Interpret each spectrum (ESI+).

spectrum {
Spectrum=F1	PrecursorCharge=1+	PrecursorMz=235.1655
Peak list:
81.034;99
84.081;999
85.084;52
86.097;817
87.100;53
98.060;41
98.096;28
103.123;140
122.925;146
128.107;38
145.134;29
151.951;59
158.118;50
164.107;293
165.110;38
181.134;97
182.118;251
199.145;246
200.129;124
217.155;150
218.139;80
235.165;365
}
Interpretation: Ion C10H23N2O4+, likely [M+H]+ of C10H22N2O4; structure open. Likely class: Organooxygen compounds. RT = 0.2 min.
Structure candidates for C10H22N2O4 [M+H]+, most likely first: 39% 1-(5-aminopentylamino)-3,4,5-trihydroxypentan-2-one, NCCCCCNCC(=O)C(O)C(O)CO; 3% NCCCCCNCC1OC(O)C(O)C1O (in silico); 58% other
Peak assignments: 235.165 C10H23N2O4+ precursor; 218.139 C10H20NO4+ (NH3 lost); 217.155 C10H21N2O3+ (H2O lost); 200.129 C10H18NO3+ (H2O + NH3 lost); 199.145 C10H19N2O2+ (2 H2O lost); 182.118 C10H16NO2+ (2 H2O + NH3 lost); 181.134 C10H17N2O+ (3 H2O lost); 164.107 C10H14NO+ (H9NO3 lost); 158.118 C8H16NO2+ (C2H7NO2 lost); 103.123 C5H15N2+ (C5H8O4 lost); 98.060 C5H8NO+ (C5H15NO3 lost); 86.097 C5H12N+ (C5H11NO4 lost); 84.081 C5H10N+ (C5H13NO4 lost); 81.034 C5H5O+ (C5H18N2O3 lost)

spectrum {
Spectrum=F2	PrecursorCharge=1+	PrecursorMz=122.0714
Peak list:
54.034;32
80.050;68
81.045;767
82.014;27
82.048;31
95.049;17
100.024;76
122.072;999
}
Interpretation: The ion is C6H8N3+. RT = 0.3 min.
Peak assignments: 122.072 C6H8N3+ precursor; 81.045 C4H5N2+ (C2H3N lost); 80.050 C5H6N+ (CH2N2 lost); 54.034 C3H4N+ (C3H4N2 lost)

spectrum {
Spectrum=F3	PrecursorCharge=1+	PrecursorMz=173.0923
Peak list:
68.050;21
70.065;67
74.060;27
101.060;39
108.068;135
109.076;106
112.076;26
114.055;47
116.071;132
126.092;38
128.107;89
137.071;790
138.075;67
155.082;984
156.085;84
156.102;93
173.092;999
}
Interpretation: Ion C7H13N2O3+, likely [M+H]+ of C7H12N2O3; structure open. RT = 0.3 min.
Structure candidates for C7H12N2O3 [M+H]+, most likely first: 38% 4-(1H-imidazol-5-yl)butane-1,2,3-triol, OCC(O)C(O)Cc1cnc[nH]1; 62% other
Peak assignments: 173.092 C7H13N2O3+ precursor; 155.082 C7H11N2O2+ (H2O lost); 137.071 C7H9N2O+ (2 H2O lost); 116.071 C5H10NO2+ (C2H3NO lost); 114.055 C5H8NO2+ (C2H5NO lost); 109.076 C6H9N2+ (CH2O2 + H2O lost); 108.068 C6H8N2+•; 70.065 C4H8N+ (C3H5NO3 lost)

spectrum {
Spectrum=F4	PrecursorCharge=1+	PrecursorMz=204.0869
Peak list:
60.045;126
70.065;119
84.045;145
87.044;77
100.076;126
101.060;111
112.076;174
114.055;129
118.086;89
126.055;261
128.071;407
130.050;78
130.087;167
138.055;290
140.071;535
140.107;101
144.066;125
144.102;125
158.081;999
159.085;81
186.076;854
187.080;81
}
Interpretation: The ion is C8H14NO5+. RT = 0.3 min.
Peak assignments: 186.076 C8H12NO4+ (H2O lost); 158.081 C7H12NO3+ (CH2O2 lost); 144.066 C6H10NO3+ (C2H4O2 lost); 140.071 C7H10NO2+ (CH2O2 + H2O lost); 138.055 C7H8NO2+ (CH6O3 lost); 130.087 C6H12NO2+ (C2H2O3 lost); 130.050 C5H8NO3+ (C3H6O2 lost); 128.071 C6H10NO2+ (C2H4O3 lost); 126.055 C6H8NO2+ (C2H6O3 lost); 118.086 C5H12NO2+ (C3H2O3 lost); 114.055 C5H8NO2+ (C3H6O3 lost); 112.076 C6H10NO+ (C2H4O4 lost); 101.060 C5H9O2+ (C3H5NO3 lost); 100.076 C5H10NO+ (C3H4O4 lost); 87.044 C4H7O2+ (C4H7NO3 lost); 84.045 C4H6NO+ (C4H8O4 lost); 70.065 C4H8N+ (C4H6O5 lost); 60.045 C2H6NO+ (C6H8O4 lost)

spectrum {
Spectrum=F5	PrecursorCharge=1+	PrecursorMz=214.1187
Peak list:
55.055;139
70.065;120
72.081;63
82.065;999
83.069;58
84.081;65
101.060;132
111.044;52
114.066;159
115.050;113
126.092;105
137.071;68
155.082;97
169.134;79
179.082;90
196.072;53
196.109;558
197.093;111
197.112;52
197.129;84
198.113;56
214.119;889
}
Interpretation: The ion is C9H16N3O3+. RT = 0.3 min.
Peak assignments: 214.119 C9H16N3O3+ precursor; 197.093 C9H13N2O3+ (NH3 lost); 196.109 C9H14N3O2+ (H2O lost); 179.082 C9H11N2O2+ (H2O + NH3 lost); 155.082 C7H11N2O2+ (C2H5NO lost); 137.071 C7H9N2O+ (C2H7NO2 lost); 126.092 C7H12NO+ (C2H4N2O2 lost); 115.050 C4H7N2O2+ (C5H9NO lost); 114.066 C4H8N3O+ (C5H8O2 lost); 111.044 C6H7O2+ (C3H9N3O lost); 101.060 C5H9O2+ (C4H7N3O lost); 84.081 C5H10N+ (C4H6N2O3 lost); 82.065 C5H8N+ (C4H8N2O3 lost); 72.081 C4H10N+ (C5H6N2O3 lost); 70.065 C4H8N+ (C5H8N2O3 lost); 55.055 C4H7+ (C5H9N3O3 lost)

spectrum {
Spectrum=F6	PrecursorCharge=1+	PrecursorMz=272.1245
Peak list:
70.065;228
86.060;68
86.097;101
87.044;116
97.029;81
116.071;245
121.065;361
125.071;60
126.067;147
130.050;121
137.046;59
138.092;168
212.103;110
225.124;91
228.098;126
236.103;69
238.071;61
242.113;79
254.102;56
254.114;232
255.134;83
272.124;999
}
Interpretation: The ion is C11H18N3O5+. RT = 0.4 min.
Peak assignments: 272.124 C11H18N3O5+ precursor; 254.114 C11H16N3O4+ (H2O lost); 242.113 C10H16N3O4+ (CH2O lost); 236.103 C11H14N3O3+ (2 H2O lost); 228.098 C9H14N3O4+ (C2H4O lost); 212.103 C9H14N3O3+ (C2H4O2 lost); 138.092 C8H12NO+ (C3H6N2O4 lost); 130.050 C5H8NO3+ (C6H10N2O2 lost); 126.067 C5H8N3O+ (C6H10O4 lost); 125.071 C6H9N2O+ (C5H9NO4 lost); 121.065 C8H9O+ (C3H9N3O4 lost); 116.071 C5H10NO2+ (C6H8N2O3 lost); 97.029 C5H5O2+ (C6H13N3O3 lost); 87.044 C4H7O2+ (C7H11N3O3 lost); 86.097 C5H12N+ (C6H6N2O5 lost); 86.060 C4H8NO+ (C7H10N2O4 lost); 70.065 C4H8N+

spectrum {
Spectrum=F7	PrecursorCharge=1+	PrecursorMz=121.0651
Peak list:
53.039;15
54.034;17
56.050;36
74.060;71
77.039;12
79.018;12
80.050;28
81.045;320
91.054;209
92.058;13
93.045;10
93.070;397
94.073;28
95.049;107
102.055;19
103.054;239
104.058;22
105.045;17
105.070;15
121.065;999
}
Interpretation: The ion is C8H9O+. RT = 0.4 min.
Peak assignments: 121.065 C8H9O+ precursor; 103.054 C8H7+ (H2O lost); 95.049 C6H7O+ (C2H2 lost); 93.070 C7H9+ (CO lost); 91.054 C7H7+ (CH2O lost)

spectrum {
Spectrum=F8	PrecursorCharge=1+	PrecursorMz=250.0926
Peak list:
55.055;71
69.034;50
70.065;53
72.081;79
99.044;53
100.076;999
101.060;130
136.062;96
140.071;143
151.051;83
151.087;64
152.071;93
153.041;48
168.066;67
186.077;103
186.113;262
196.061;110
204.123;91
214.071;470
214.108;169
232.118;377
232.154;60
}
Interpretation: Ion C9H16NO7+, likely [M+H]+ of C9H15NO7; structure open. RT = 0.4 min.
Peak assignments: 214.071 C9H12NO5+ (2 H2O lost); 196.061 C9H10NO4+ (3 H2O lost); 186.077 C8H12NO4+ (CH2O2 + H2O lost); 168.066 C8H10NO3+ (CH6O4 lost); 152.071 C8H10NO2+ (CH6O5 lost); 140.071 C7H10NO2+ (C2H6O5 lost); 101.060 C5H9O2+ (C4H7NO5 lost); 100.076 C5H10NO+ (C4H6O6 lost); 99.044 C5H7O2+ (C4H9NO5 lost); 72.081 C4H10N+ (C5H6O7 lost); 70.065 C4H8N+ (C5H8O7 lost); 69.034 C4H5O+ (C5H11NO6 lost); 55.055 C4H7+ (C5H9NO7 lost)

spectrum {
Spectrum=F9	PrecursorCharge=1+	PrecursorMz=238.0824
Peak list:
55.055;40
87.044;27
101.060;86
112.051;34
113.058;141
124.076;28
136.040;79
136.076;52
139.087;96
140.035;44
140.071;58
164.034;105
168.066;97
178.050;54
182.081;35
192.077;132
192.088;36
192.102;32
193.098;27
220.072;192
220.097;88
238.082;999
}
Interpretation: Ion C10H12N3O4+, likely [M+H]+ of C10H11N3O4; structure open. RT = 0.5 min.
Peak assignments: 238.082 C10H12N3O4+ precursor; 220.072 C10H10N3O3+ (H2O lost); 192.077 C9H10N3O2+ (CH2O2 lost); 182.081 C9H12NO3+ (CN2O lost); 178.050 C9H8NO3+ (CH4N2O lost); 168.066 C8H10NO3+ (C2H2N2O lost); 164.034 C8H6NO3+ (C2H6N2O lost); 140.071 C7H10NO2+ (C3H2N2O2 lost); 140.035 C6H6NO3+ (C4H6N2O lost); 139.087 C7H11N2O+ (C3HNO3 lost); 136.076 C8H10NO+ (C2H2N2O3 lost); 136.040 C7H6NO2+ (C3H6N2O2 lost); 124.076 C7H10NO+ (C3H2N2O3 lost); 112.051 C4H6N3O+ (C6H6O3 lost); 101.060 C5H9O2+ (C5H3N3O2 lost); 87.044 C4H7O2+ (C6H5N3O2 lost); 55.055 C4H7+ (C6H5N3O4 lost)

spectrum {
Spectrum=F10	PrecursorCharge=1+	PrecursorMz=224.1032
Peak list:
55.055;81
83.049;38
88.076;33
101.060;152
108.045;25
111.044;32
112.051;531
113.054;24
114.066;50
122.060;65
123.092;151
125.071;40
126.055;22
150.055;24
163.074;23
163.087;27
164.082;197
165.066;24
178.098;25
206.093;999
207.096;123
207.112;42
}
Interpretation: The ion is C10H14N3O3+. RT = 0.5 min.
Peak assignments: 206.093 C10H12N3O2+ (H2O lost); 164.082 C8H10N3O+ (C2H4O2 lost); 123.092 C7H11N2+ (C3H3NO3 lost); 122.060 C7H8NO+ (C3H6N2O2 lost); 114.066 C4H8N3O+ (C6H6O2 lost); 112.051 C4H6N3O+ (C6H8O2 lost); 101.060 C5H9O2+ (C5H5N3O lost); 55.055 C4H7+ (C6H7N3O3 lost)

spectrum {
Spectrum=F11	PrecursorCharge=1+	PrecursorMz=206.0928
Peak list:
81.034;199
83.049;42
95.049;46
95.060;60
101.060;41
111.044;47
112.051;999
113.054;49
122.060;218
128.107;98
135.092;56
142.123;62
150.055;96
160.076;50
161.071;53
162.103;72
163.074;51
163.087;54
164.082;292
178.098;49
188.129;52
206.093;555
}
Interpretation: Ion formula probably C10H12N3O2+. RT = 0.5 min.
Peak assignments: 206.093 C10H12N3O2+ precursor; 178.098 C9H12N3O+ (CO lost); 164.082 C8H10N3O+ (C2H2O lost); 163.087 C9H11N2O+ (HNCO lost); 162.103 C9H12N3+ (CO2 lost); 161.071 C9H9N2O+ (CH3NO lost); 150.055 C8H8NO2+ (C2H4N2 lost); 135.092 C8H11N2+ (C2HNO2 lost); 122.060 C7H8NO+ (C3H4N2O lost); 112.051 C4H6N3O+ (C6H6O lost); 111.044 C6H7O2+ (C4H5N3 lost); 101.060 C5H9O2+ (C5H3N3 lost); 95.060 C5H7N2+ (C5H5NO2 lost); 95.049 C6H7O+ (C4H5N3O lost); 83.049 C5H7O+ (C5H5N3O lost); 81.034 C5H5O+ (C5H7N3O lost)

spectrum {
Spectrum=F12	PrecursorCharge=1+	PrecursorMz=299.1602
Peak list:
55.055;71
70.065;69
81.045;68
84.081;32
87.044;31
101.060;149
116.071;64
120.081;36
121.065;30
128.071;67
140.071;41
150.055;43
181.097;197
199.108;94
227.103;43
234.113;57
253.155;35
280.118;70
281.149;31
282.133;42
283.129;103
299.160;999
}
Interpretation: The ion is C14H23N2O5+. Another ion of the same compound would help confirm this. RT = 0.5 min.
Peak assignments: 299.160 C14H23N2O5+ precursor; 283.129 C13H19N2O5+ (CH4 lost); 253.155 C13H21N2O3+ (CH2O2 lost); 234.113 C13H16NO3+ (CH7NO2 lost); 227.103 C10H15N2O4+ (C4H8O lost); 199.108 C9H15N2O3+ (C5H8O2 lost); 181.097 C9H13N2O2+ (C5H10O3 lost); 150.055 C8H8NO2+ (C6H15NO3 lost); 140.071 C7H10NO2+ (C7H13NO3 lost); 128.071 C6H10NO2+ (C8H13NO3 lost); 121.065 C8H9O+ (C6H14N2O4 lost); 120.081 C8H10N+ (C6H13NO5 lost); 116.071 C5H10NO2+ (C9H13NO3 lost); 101.060 C5H9O2+ (C9H14N2O3 lost); 87.044 C4H7O2+; 84.081 C5H10N+; 81.045 C4H5N2+; 70.065 C4H8N+; 55.055 C4H7+

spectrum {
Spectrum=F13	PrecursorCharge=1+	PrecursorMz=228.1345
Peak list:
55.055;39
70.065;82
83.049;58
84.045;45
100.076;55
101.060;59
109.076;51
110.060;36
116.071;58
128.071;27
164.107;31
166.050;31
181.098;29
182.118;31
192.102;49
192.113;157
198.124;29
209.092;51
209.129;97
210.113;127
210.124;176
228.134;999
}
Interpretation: The ion is C10H18N3O3+. RT = 0.6 min.
Structure candidates for C10H17N3O3 [M+H]+, most likely first: 17% CC(O)CNC(Cc1cncn1C)C(=O)O; 8% CC(CO)NC(Cc1cncn1C)C(=O)O; 75% other
Peak assignments: 228.134 C10H18N3O3+ precursor; 210.124 C10H16N3O2+ (H2O lost); 198.124 C9H16N3O2+ (CH2O lost); 192.113 C10H14N3O+ (2 H2O lost); 181.098 C9H13N2O2+ (CH5NO lost); 128.071 C6H10NO2+ (C4H8N2O lost); 116.071 C5H10NO2+ (C5H8N2O lost); 110.060 C6H8NO+ (C4H10N2O2 lost); 109.076 C6H9N2+ (C4H9NO3 lost); 101.060 C5H9O2+ (C5H9N3O lost); 100.076 C5H10NO+ (C5H8N2O2 lost); 84.045 C4H6NO+ (C6H12N2O2 lost); 83.049 C5H7O+ (C5H11N3O2 lost); 70.065 C4H8N+ (C6H10N2O3 lost); 55.055 C4H7+ (C6H11N3O3 lost)

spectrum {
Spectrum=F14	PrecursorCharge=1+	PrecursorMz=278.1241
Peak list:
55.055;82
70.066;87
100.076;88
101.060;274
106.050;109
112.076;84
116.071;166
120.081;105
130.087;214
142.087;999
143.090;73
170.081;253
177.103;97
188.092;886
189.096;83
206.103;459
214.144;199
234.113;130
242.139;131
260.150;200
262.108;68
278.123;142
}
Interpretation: Ion C11H20NO7+, likely [M+H]+ of C11H19NO7; structure open. Likely class: Carboxylic acids and derivatives. RT = 0.6 min.
Peak assignments: 278.123 C11H20NO7+ precursor; 206.103 C8H16NO5+ (C3H4O2 lost); 188.092 C8H14NO4+ (C3H6O3 lost); 170.081 C8H12NO3+ (C3H8O4 lost); 142.087 C7H12NO2+ (C4H8O5 lost); 130.087 C6H12NO2+ (C5H8O5 lost); 120.081 C8H10N+ (C3H10O7 lost); 116.071 C5H10NO2+ (C6H10O5 lost); 112.076 C6H10NO+ (C5H10O6 lost); 106.050 C3H8NO3+ (C8H12O4 lost); 101.060 C5H9O2+ (C6H11NO5 lost); 100.076 C5H10NO+ (C6H10O6 lost); 70.066 C4H8N+; 55.055 C4H7+

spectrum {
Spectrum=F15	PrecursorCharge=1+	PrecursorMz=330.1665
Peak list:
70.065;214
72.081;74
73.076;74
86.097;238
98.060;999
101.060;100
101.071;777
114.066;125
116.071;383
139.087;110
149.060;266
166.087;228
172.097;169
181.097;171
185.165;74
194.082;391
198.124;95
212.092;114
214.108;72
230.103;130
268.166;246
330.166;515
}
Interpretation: Ion formula probably C14H24N3O6+. RT = 0.7 min.
Peak assignments: 330.166 C14H24N3O6+ precursor; 268.166 C13H22N3O3+ (CH2O3 lost); 230.103 C10H16NO5+ (C4H8N2O lost); 214.108 C10H16NO4+ (C4H8N2O2 lost); 212.092 C10H14NO4+ (C4H10N2O2 lost); 198.124 C9H16N3O2+ (C5H8O4 lost); 194.082 C10H12NO3+ (C4H12N2O3 lost); 185.165 C10H21N2O+ (C4H3NO5 lost); 181.097 C9H13N2O2+ (C5H11NO4 lost); 172.097 C8H14NO3+ (C6H10N2O3 lost); 166.087 C9H12NO2+ (C5H12N2O4 lost); 149.060 C9H9O2+ (C5H15N3O4 lost); 139.087 C7H11N2O+ (C7H13NO5 lost); 116.071 C5H10NO2+; 114.066 C4H8N3O+; 101.071 C4H9N2O+; 101.060 C5H9O2+; 98.060 C5H8NO+; 86.097 C5H12N+; 73.076 C3H9N2+; 72.081 C4H10N+; 70.065 C4H8N+

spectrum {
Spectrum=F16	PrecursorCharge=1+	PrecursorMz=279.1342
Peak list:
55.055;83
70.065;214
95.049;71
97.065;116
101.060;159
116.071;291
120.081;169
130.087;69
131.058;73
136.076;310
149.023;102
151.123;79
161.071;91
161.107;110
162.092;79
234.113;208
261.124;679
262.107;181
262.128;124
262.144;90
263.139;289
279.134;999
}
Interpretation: Ion formula probably C14H19N2O4+. RT = 0.8 min.
Peak assignments: 279.134 C14H19N2O4+ precursor; 262.107 C14H16NO4+ (NH3 lost); 261.124 C14H17N2O3+ (H2O lost); 234.113 C13H16NO3+ (CH3NO lost); 162.092 C10H12NO+ (C4H7NO3 lost); 161.107 C10H13N2+ (C4H6O4 lost); 161.071 C9H9N2O+ (C5H10O3 lost); 151.123 C9H15N2+ (C5H4O4 lost); 149.023 C8H5O3+ (C6H14N2O lost); 136.076 C8H10NO+ (C6H9NO3 lost); 130.087 C6H12NO2+ (C8H7NO2 lost); 120.081 C8H10N+ (C6H9NO4 lost); 116.071 C5H10NO2+ (C9H9NO2 lost); 101.060 C5H9O2+ (C9H10N2O2 lost); 97.065 C6H9O+ (C8H10N2O3 lost); 95.049 C6H7O+ (C8H12N2O3 lost); 70.065 C4H8N+; 55.055 C4H7+

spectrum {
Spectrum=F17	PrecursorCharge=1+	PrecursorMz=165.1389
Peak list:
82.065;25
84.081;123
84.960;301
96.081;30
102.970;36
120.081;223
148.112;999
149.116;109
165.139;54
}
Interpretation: The ion is C10H17N2+. RT = 0.8 min.
Structure candidates for C10H16N2 [M+H]+, most likely first: 14% 2-(1-methylpyrrol-2-yl)piperidine, Cn1cccc1C1CCCCN1; 86% other
Peak assignments: 165.139 C10H17N2+ precursor; 148.112 C10H14N+ (NH3 lost); 120.081 C8H10N+ (C2H7N lost); 84.081 C5H10N+ (C5H7N lost)

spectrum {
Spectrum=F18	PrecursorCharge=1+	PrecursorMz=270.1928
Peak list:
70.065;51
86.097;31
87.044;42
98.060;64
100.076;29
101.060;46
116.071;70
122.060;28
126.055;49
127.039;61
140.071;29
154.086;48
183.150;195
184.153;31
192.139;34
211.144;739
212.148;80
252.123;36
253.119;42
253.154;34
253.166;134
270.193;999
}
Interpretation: Ion C12H24N5O2+, likely [M+H]+ of C12H23N5O2; structure open. Likely class: Carboxylic acids and derivatives. RT = 0.8 min.
Structure candidates for C12H23N5O2 [M+H]+, most likely first: 36% cyclo(L-Leu-Arg), CC(C)CC1NC(=O)C(CCCNC(=N)N)NC1=O; 8% CCC(C)C1NC(=O)C(CCCNC(=N)N)NC1=O (in silico); 56% other
Peak assignments: 270.193 C12H24N5O2+ precursor; 253.166 C12H21N4O2+ (NH3 lost); 211.144 C11H19N2O2+ (CH5N3 lost); 183.150 C10H19N2O+ (C2H5N3O lost); 154.086 C8H12NO2+ (C4H12N4 lost); 126.055 C6H8NO2+ (C6H16N4 lost); 116.071 C5H10NO2+ (C7H14N4 lost); 101.060 C5H9O2+ (C7H15N5 lost); 98.060 C5H8NO+ (C7H16N4O lost); 87.044 C4H7O2+ (C8H17N5 lost); 86.097 C5H12N+ (C7H12N4O2 lost); 70.065 C4H8N+

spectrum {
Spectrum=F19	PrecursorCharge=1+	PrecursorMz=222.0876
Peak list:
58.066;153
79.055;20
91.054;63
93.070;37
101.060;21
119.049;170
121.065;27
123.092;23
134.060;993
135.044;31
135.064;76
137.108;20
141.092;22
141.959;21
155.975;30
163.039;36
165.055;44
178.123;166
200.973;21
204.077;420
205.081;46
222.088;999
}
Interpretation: Ion C10H12N3O3+, likely [M+H]+ of C10H11N3O3; structure open. RT = 0.8 min.
Peak assignments: 222.088 C10H12N3O3+ precursor; 204.077 C10H10N3O2+ (H2O lost); 165.055 C9H9O3+ (CH3N3 lost); 134.060 C8H8NO+ (C2H4N2O2 lost); 119.049 C8H7O+ (C2H5N3O2 lost); 91.054 C7H7+ (C3H5N3O3 lost); 58.066 C3H8N+ (C7H4N2O3 lost)

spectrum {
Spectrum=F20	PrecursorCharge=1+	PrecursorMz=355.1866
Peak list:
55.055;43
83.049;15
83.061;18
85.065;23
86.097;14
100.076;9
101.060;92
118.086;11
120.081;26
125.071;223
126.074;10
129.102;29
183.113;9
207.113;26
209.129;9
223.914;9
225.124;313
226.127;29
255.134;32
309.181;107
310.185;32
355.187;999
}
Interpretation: Ion formula probably C17H27N2O6+. RT = 1.0 min.
Structure candidates for C17H26N2O6 [M+H]+, most likely first: 7% CC(C)(CO)C(O)C(=O)NCCC(=O)NCCc1ccc(O)c(O)c1; 3% CC(C)CC1C(=O)N2CCCC2C2(O)OC(C(=O)O)(C(C)C)C(=O)N12; 90% other
Peak assignments: 355.187 C17H27N2O6+ precursor; 309.181 C16H25N2O4+ (CH2O2 lost); 255.134 C12H19N2O4+ (C5H8O2 lost); 225.124 C11H17N2O3+ (C6H10O3 lost); 207.113 C11H15N2O2+ (C6H12O4 lost); 129.102 C6H13N2O+; 125.071 C6H9N2O+; 120.081 C8H10N+; 101.060 C5H9O2+; 86.097 C5H12N+; 85.065 C5H9O+; 83.061 C4H7N2+; 83.049 C5H7O+; 55.055 C4H7+

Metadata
Organism: Homo sapiens
MS platform: Q Exactive
Study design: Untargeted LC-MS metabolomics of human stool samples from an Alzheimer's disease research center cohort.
Material: stool
Dataset: U19 Stanford ADRC Samples
